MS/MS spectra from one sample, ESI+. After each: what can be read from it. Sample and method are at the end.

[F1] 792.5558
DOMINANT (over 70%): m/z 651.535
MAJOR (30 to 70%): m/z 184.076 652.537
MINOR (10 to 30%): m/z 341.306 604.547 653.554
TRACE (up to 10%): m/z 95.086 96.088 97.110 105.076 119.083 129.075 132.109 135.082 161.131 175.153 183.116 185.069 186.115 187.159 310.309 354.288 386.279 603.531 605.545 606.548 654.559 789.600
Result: Composition C45H79NO8P+; not identified further. Likely class: Glycerophospholipids. (p = 0.98). Retention time: 578 s.
Peak assignments: 95.086: C7H11+; 183.116: C14H15+; 184.076: C12H10NO+; 341.306: C21H41O3+; 604.547: C42H70NO+ (C3H9O7P lost); 606.548: C38H72NO4+ (C7H7O4P lost); 651.535: C43H71O4+ (C2H8NO4P lost); 653.554: C43H73O4+ (C2H6NO4P lost)

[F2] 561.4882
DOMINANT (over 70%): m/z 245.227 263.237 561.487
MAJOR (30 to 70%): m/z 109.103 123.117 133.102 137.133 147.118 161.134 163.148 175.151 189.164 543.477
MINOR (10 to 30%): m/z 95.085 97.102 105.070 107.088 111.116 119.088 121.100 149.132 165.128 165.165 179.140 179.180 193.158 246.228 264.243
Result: Composition C36H65O4+; not identified further. Likely class: Fatty Acyls. (p = 1.00). Retention time: 485 s.
Peak assignments: 95.085: C7H11+; 97.102: C7H13+; 105.070: C8H9+; 111.116: C8H15+; 123.117: C9H15+; 133.102: C10H13+; 137.133: C10H17+; 147.118: C11H15+; 149.132: C11H17+; 163.148: C12H19+; 165.128: C11H17O+; 165.165: C12H21+; 179.180: C13H23+; 189.164: C14H21+; 193.158: C13H21O+; 245.227: C18H29+; 263.237: C18H31O+; 543.477: C36H63O3+ (H2O lost); 561.487: C36H65O4+ (precursor)

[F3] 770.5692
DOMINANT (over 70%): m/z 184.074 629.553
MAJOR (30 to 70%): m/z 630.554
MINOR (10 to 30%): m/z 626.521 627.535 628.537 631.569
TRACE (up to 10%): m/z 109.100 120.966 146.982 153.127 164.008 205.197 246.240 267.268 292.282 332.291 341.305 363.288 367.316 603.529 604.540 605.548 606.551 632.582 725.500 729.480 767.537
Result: Composition C43H81NO8P+; not identified further. Likely class: Glycerophospholipids. (p = 0.92). Retention time: 569 s.
Peak assignments: 184.074: C5H15NO4P+; 267.268: C18H35O+; 341.305: C21H41O3+; 363.288: C23H39O3+; 604.540: C35H75NO4P+ (C8H6O4 lost); 605.548: C39H73O4+ (C4H8NO4P lost); 627.535: C41H71O4+ (C2H10NO4P lost); 629.553: C41H73O4+ (C2H8NO4P lost); 631.569: C41H75O4+ (C2H6NO4P lost)

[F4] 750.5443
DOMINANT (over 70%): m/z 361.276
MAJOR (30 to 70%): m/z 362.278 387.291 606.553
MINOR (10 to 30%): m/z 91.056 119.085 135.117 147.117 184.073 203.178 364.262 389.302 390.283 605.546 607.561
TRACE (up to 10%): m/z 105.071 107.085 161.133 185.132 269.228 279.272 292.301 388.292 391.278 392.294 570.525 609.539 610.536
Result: C43H77NO7P+; most likely C43H76NO7P as [M+H]+. No structure assigned. Likely class: Glycerophospholipids. (p = 0.92). Retention time: 559 s.
Peak assignments: 119.085: C9H11+; 135.117: C10H15+; 147.117: C11H15+; 161.133: C12H17+; 184.073: C5H15NO4P+; 185.132: C14H17+; 269.228: C20H29+; 387.291: C25H39O3+; 570.525: C38H68NO2+ (C5H9O5P lost); 609.539: C38H74O3P+ (C5H3NO4 lost)

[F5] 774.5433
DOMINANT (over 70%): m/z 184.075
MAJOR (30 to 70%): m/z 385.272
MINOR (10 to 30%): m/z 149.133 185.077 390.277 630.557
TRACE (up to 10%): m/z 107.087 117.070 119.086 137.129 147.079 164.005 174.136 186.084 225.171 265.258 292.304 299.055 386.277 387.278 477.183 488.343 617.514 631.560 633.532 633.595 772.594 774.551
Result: Composition C45H77NO7P+; not identified further. Likely class: Glycerophospholipids. (p = 0.98). Retention time: 534 s.
Peak assignments: 117.070: C9H9+; 119.086: C9H11+; 149.133: C11H17+; 184.075: C12H10NO+; 390.277: C20H41NO4P+; 630.557: C41H74O4+•; 774.551: C45H77NO7P+ (precursor)

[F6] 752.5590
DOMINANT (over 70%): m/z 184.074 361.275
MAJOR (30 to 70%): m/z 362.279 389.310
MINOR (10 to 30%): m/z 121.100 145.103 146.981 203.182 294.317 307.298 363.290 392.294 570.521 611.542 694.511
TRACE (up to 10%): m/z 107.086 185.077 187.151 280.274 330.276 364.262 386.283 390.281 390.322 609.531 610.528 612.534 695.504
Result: Composition C43H79NO7P+; not identified further. Likely class: Glycerophospholipids. (p = 0.98). Retention time: 546 s.
Peak assignments: 107.086: C8H11+; 121.100: C9H13+; 184.074: C5H15NO4P+; 294.317: C20H40N+; 307.298: C21H39O+; 361.275: C23H37O3+; 363.290: C23H39O3+; 389.310: C28H39N+•; 390.281: C27H36NO+; 611.542: C41H71O3+ (C2H8NO4P lost); 612.534: C40H70NO3+ (C3H9O4P lost)

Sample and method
Source: Homo sapiens
MS platform: maXis
Clinical group: healthy
Method: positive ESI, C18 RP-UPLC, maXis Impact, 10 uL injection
Material: breast milk
Extract: methanol-water (4:1)
